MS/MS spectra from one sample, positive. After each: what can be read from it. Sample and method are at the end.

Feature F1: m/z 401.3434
# minor, 4 to 15%
95.087 [C7H11+] 175.112 [C12H15O+] 271.210 365.321 [C27H41+ loss of 2 H2O]
# dominant, over 50%
383.333 [C27H43O+ loss of H2O] 401.346 [C27H45O2+ (precursor)]
Result: Likely formula C27H44O2 ([M+H]+, ion C27H45O2+). Likely class: Steroids and steroid derivatives. Eluted at 11.4 min.
Structure candidates for C27H44O2 [M+H]+, most likely first: 0.27 7-Oxocholesterol, CC(C)CCCC(C)C1CCC2C3C(=O)C=C4CC(O)CCC4(C)C3CCC12C; 0.10 5.alpha.Cholest-7-ene-3.beta.ol-6-one, CC(C)CCCC(C)C1CCC2C3=CC(=O)C4CC(O)CCC4(C)C3CCC21C; 0.07 alfacalcidol, C=C1C(=CC=C2CCCC3(C)C2CCC3C(C)CCCC(C)C)CC(O)CC1O; 0.06 7-Dehydrocholesterol 5,6-oxide, CC(C)CCCC(C)C1CCC2C3=CC4OC45CC(O)CCC5(C)C3CCC21C; 0.04 CC(C)CCCC(C)C1CCC2C3C(C=O)=C4CC(O)CCC4(C)C3CCC12C; 0.46 other

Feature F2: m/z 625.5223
# minor, 4 to 15%
111.118 [C8H15+] 117.071 [C9H9+] 123.117 [C9H15+] 131.086 [C10H11+] 145.102 [C11H13+] 147.118 [C11H15+] 149.133 [C11H17+] 161.133 [C12H17+] 163.149 [C12H19+] 171.117 [C13H15+] 247.244 [C18H31+] 269.228 [C20H29+] 393.301 [C24H41O4+]
# major, 15 to 50%
91.055 [C7H7+] 93.070 [C7H9+] 95.086 [C7H11+] 97.102 [C7H13+] 105.070 [C8H9+] 107.086 [C8H11+] 109.102 [C8H13+] 119.086 [C9H11+] 121.102 [C9H13+] 133.102 [C10H13+] 135.118 [C10H15+] 203.180 [C15H23+] 265.254 [C18H33O+] 625.521 [C41H69O4+ (precursor)]
# dominant, over 50%
339.291 [C21H39O3+]
Result: Likely formula C41H70O5 ([M+H-H2O]+, ion C41H69O4+). Likely class: Glycerolipids. Eluted at 15.5 min.

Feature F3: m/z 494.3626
# minor, 4 to 15%
155.011 [C3H8O5P+] 420.326 [C22H47NO4P+ loss of C3H6O2]
# major, 15 to 50%
340.359 [C22H46NO+] 476.353 [C25H51NO5P+ loss of H2O] 494.363 [C25H53NO6P+ (precursor)]
# dominant, over 50%
322.349 [C22H44N+]
Result: Lipid LPE O-20:1 (C25H52NO6P, [M+H]+); chains and positions are not fixed. Eluted at 12.5 min.

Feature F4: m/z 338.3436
# trace, up to 4%
100.076 [C5H10NO+] 109.102 [C8H13+] 111.081 [C7H11O+] 121.102 [C9H13+] 123.118 [C9H15+] 125.133 [C9H17+] 139.113 [C9H15O+] 142.124 [C8H16NO+] 153.128 [C10H17O+] 156.139 [C9H18NO+] 163.149 [C12H19+] 170.155 [C10H20NO+] 177.165 [C13H21+] 184.171 [C11H22NO+] 191.181 198.187 [C12H24NO+] 268.265 [C17H34NO+ loss of C5H10] 282.280 [C18H36NO+ loss of C4H8]
# minor, 4 to 15%
95.086 [C7H11+] 97.102 [C7H13+] 111.117 [C8H15+] 114.092 [C6H12NO+] 128.108 [C7H14NO+] 135.118 [C10H15+] 149.134 [C11H17+] 303.306 [C22H39+ loss of H2O + NH3] 321.317 [C22H41O+ loss of NH3]
# dominant, over 50%
338.344 [C22H44NO+ (precursor)]
Result: FA 22:1 amide, C22H43NO, [M+H]+ (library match). Double-bond position and branching are not determined. Compound class: fatty acid amide. Eluted at 14.5 min.

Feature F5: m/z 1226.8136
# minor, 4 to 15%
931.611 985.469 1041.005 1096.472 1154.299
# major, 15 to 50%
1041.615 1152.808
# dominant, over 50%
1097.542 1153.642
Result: No annotation. Eluted at 16.9 min.

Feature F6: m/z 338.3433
# trace, up to 4%
111.081 [C7H11O+] 121.102 [C9H13+] 123.118 [C9H15+] 125.097 [C8H13O+] 125.133 [C9H17+] 153.128 [C10H17O+] 156.139 [C9H18NO+] 163.149 [C12H19+] 170.155 [C10H20NO+] 177.165 [C13H21+] 184.171 [C11H22NO+] 198.186 [C12H24NO+] 212.202 [C13H26NO+] 226.218 [C14H28NO+] 254.249 [C16H32NO+ loss of C6H12]
# minor, 4 to 15%
95.086 [C7H11+] 97.102 [C7H13+] 100.076 [C5H10NO+] 109.102 [C8H13+] 111.118 [C8H15+] 114.092 [C6H12NO+] 128.108 [C7H14NO+] 135.118 [C10H15+] 142.124 [C8H16NO+] 149.134 [C11H17+]
# major, 15 to 50%
303.307 [C22H39+ loss of H2O + NH3] 321.317 [C22H41O+ loss of NH3]
# dominant, over 50%
338.344 [C22H44NO+ (precursor)]
Result: [M+H]+ of FA 22:1 amide, C22H43NO; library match, given at the level the spectrum supports. Class: fatty acid amide. Eluted at 13.8 min.

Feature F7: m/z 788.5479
# minor, 4 to 15%
95.086 [C7H11+] 97.102 [C7H13+] 109.102 [C8H13+] 121.102 [C9H13+] 135.117 [C10H15+] 247.244 [C18H31+] 339.291 [C21H39O3+] 352.287 [C21H38NO3+] 647.507 [C36H72O7P+]
# major, 15 to 50%
184.074 265.254 [C18H33O+]
# dominant, over 50%
603.538 [C39H71O4+]
Result: Fragments are those of a phosphatidylserine. Mass fits PS 36:2, C42H78NO10P, as [M+H]+. Eluted at 17.4 min.

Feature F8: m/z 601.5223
# trace, up to 4%
189.165 [C14H21+] 265.254 [C18H33O+]
# minor, 4 to 15%
91.055 [C7H7+] 97.102 [C7H13+] 105.070 [C8H9+] 111.117 [C8H15+] 119.086 [C9H11+] 131.086 [C10H11+] 133.102 [C10H13+] 135.117 [C10H15+] 137.133 [C10H17+] 145.102 [C11H13+] 147.118 [C11H15+] 149.133 [C11H17+] 161.134 [C12H17+] 177.165 [C13H21+] 239.238 [C16H31O+] 271.244 [C20H31+] 289.254 [C20H33O+] 339.291 [C21H39O3+]
# major, 15 to 50%
93.070 [C7H9+] 95.086 [C7H11+] 107.086 [C8H11+] 109.102 [C8H13+] 121.102 [C9H13+] 123.118 [C9H15+] 163.149 [C12H19+]
# dominant, over 50%
601.523 [C39H69O4+ (precursor)]
Result: Likely formula C39H70O5 ([M+H-H2O]+, ion C39H69O4+). Likely class: Glycerolipids. Eluted at 16.0 min.

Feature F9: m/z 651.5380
# minor, 4 to 15%
111.118 [C8H15+] 121.102 [C9H13+] 129.071 [C10H9+] 135.118 [C10H15+] 137.133 [C10H17+] 143.086 [C11H11+] 147.118 [C11H15+] 157.102 [C12H13+] 161.133 [C12H17+] 173.134 [C13H17+] 201.165 [C15H21+] 267.270 [C18H35O+] 341.307 [C21H41O3+]
# major, 15 to 50%
91.055 [C7H7+] 93.070 [C7H9+] 97.102 [C7H13+] 105.071 [C8H9+] 107.086 [C8H11+] 109.102 [C8H13+] 117.071 [C9H9+] 119.086 [C9H11+] 123.118 [C9H15+] 131.086 [C10H11+] 133.102 [C10H13+] 145.102 [C11H13+] 159.118 [C12H15+]
# dominant, over 50%
95.086 [C7H11+] 651.538 [C43H71O4+ (precursor)]
Result: Likely formula C43H72O5 ([M+H-H2O]+, ion C43H71O4+). Likely class: Glycerolipids. Eluted at 16.8 min.

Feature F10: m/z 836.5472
# minor, 4 to 15%
91.055 [C7H7+] 93.070 [C7H9+] 97.102 [C7H13+] 105.071 [C8H9+] 107.086 [C8H11+] 109.102 [C8H13+] 117.071 [C9H9+] 119.086 [C9H11+] 121.102 [C9H13+] 123.117 [C9H15+] 131.087 [C10H11+] 133.102 [C10H13+] 145.102 [C11H13+] 155.011 [C3H8O5P+] 159.118 [C12H15+] 201.165 [C15H21+] 267.270 [C18H35O+] 354.303 [C21H40NO3+] 385.276 [C25H37O3+] 398.272 [C25H36NO3+]
# major, 15 to 50%
95.086 [C7H11+] 341.307 [C21H41O3+]
# dominant, over 50%
651.539 [C43H71O4+]
Result: phosphatidylserine; PS 40:6; C46H78NO10P; [M+H]+. Eluted at 17.0 min.

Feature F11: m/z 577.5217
# trace, up to 4%
93.070 [C7H9+] 107.086 [C8H11+] 111.081 [C7H11O+] 125.133 [C9H17+] 153.128 [C10H17O+] 163.149 [C12H19+] 165.165 [C12H21+] 219.212 [C16H27+] 221.228 [C16H29+] 267.270 [C18H35O+]
# minor, 4 to 15%
111.118 [C8H15+] 123.118 [C9H15+] 137.133 [C10H17+] 149.133 [C11H17+] 151.149 [C11H19+] 237.223 [C16H29O+] 239.238 [C16H31O+] 247.244 [C18H31+] 265.254 [C18H33O+]
# major, 15 to 50%
95.086 [C7H11+] 97.102 [C7H13+] 109.102 [C8H13+] 121.102 [C9H13+] 135.118 [C10H15+]
# dominant, over 50%
577.523 [C37H69O4+ (precursor)]
Result: Composition C37H69O4+; not identified further. Likely class: Glycerolipids. Eluted at 17.0 min.

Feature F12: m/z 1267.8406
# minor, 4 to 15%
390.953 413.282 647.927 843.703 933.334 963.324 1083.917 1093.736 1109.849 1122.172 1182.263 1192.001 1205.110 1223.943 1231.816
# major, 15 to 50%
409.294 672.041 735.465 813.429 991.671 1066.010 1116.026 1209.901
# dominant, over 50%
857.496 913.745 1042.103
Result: No confident match or formula. Eluted at 17.0 min.

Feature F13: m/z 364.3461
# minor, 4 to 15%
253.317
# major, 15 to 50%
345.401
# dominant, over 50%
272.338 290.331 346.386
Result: No confident match or formula. Eluted at 10.0 min.

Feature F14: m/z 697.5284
# minor, 4 to 15%
697.531 [C37H75N2NaO6P+ (precursor)]
# major, 15 to 50%
146.983 [C2H5NaO4P+] 638.455 [C34H66NNaO6P+ loss of C3H9N]
# dominant, over 50%
514.462 [C32H61NNaO2+]
Result: Lipid SM 32:1;O2 (C37H75N2O6P, [M+Na]+); chains and positions are not fixed. Eluted at 16.2 min.

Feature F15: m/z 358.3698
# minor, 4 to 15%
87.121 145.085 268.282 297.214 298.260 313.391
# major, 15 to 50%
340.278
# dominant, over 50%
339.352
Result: Composition C22H48NO2+; not identified further. Eluted at 11.1 min.

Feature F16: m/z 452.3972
# minor, 4 to 15%
97.102 [C7H13+] 151.098 [C6H15O4+] 195.124 [C8H19O5+] 280.301 285.280 394.263 435.368
# major, 15 to 50%
177.113 239.151 [C10H23O6+]
# dominant, over 50%
133.087
Result: Likely formula C24H50O6 ([M+NH4]+, ion C24H54NO6+). Likely class: Organooxygen compounds. Eluted at 9.3 min.
Structure candidates for C24H50O6 [M+NH4]+, most likely first: 0.55 CCCCCCCCCCCCCCOCCOCCOCCOCCOCCO; 0.45 other

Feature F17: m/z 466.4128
# minor, 4 to 15%
94.036 104.983 151.097 [C6H15O4+] 195.123 [C8H19O5+] 231.105 279.085 303.188 307.849 353.233 377.674 392.294 399.244 448.321 449.385 466.413 [C25H56NO6+ (precursor)]
# major, 15 to 50%
177.114 239.150 [C10H23O6+] 294.317 312.328
# dominant, over 50%
133.087
Result: Likely formula C25H52O6 ([M+NH4]+, ion C25H56NO6+). Eluted at 10.2 min.
Structure candidates for C25H52O6 [M+NH4]+, most likely first: 0.44 CCCCCCCCCCCCCCCOCCOCCOCCOCCOCCO; 0.56 other

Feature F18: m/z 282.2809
# trace, up to 4%
97.065 [C6H9O+] 125.097 [C8H13O+] 137.133 [C10H17+] 139.112 [C9H15O+] 153.128 [C10H17O+] 177.165 191.180 198.187 [C12H24NO+ loss of C6H12] 226.218 [C14H28NO+ loss of C4H8]
# minor, 4 to 15%
95.086 [C7H11+] 97.102 [C7H13+] 100.076 [C5H10NO+] 100.113 109.102 [C8H13+] 111.081 [C7H11O+] 111.118 [C8H15+] 114.092 [C6H12NO+] 121.102 [C9H13+] 128.108 [C7H14NO+] 135.118 [C10H15+] 142.124 [C8H16NO+] 149.133 [C11H17+] 156.139 [C9H18NO+] 163.149 184.171 [C11H22NO+ loss of C7H14]
# major, 15 to 50%
247.244 [C18H31+ loss of H2O + NH3] 265.254 [C18H33O+ loss of NH3]
# dominant, over 50%
282.281 [C18H36NO+ (precursor)]
Result: C18H35NO, seen as [M+H]+: FA 18:1 amide. Eluted at 9.8 min.

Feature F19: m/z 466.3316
# minor, 4 to 15%
392.295 [C20H43NO4P+ loss of C3H6O2]
# major, 15 to 50%
312.328 [C20H42NO+] 448.321 [C23H47NO5P+ loss of H2O] 466.332 [C23H49NO6P+ (precursor)]
# dominant, over 50%
294.317 [C20H40N+]
Result: Likely formula C23H48NO6P ([M+H]+, ion C23H49NO6P+). Likely class: Glycerophospholipids. Eluted at 10.4 min.

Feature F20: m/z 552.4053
# minor, 4 to 15%
534.395 [C28H57NO6P+ loss of H2O]
# major, 15 to 50%
552.408 [C28H59NO7P+ (precursor)]
# dominant, over 50%
104.108 [C5H14NO+] 184.075 [C5H15NO4P+]
Result: Fragments are those of a lysophosphatidylcholine. Mass fits LPC 20:0, C28H58NO7P, as [M+H]+. Eluted at 11.3 min.

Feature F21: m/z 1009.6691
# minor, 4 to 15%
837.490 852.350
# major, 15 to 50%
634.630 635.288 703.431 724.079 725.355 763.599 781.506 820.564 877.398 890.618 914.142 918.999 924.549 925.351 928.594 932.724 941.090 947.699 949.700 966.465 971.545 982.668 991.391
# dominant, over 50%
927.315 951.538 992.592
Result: Unknown. Eluted at 11.3 min.

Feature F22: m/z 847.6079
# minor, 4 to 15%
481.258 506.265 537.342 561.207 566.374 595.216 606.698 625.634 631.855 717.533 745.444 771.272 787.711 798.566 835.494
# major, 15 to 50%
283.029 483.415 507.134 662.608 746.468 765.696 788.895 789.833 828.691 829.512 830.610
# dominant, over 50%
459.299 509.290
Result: Unassigned. Eluted at 15.7 min.

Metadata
Organism: Homo sapiens
MS platform: LTQ Orbitrap Velos
Treatment: viral protein NSP1 plasmid
Time: 48 h
Material: cells
Strain: HEK293T
Study: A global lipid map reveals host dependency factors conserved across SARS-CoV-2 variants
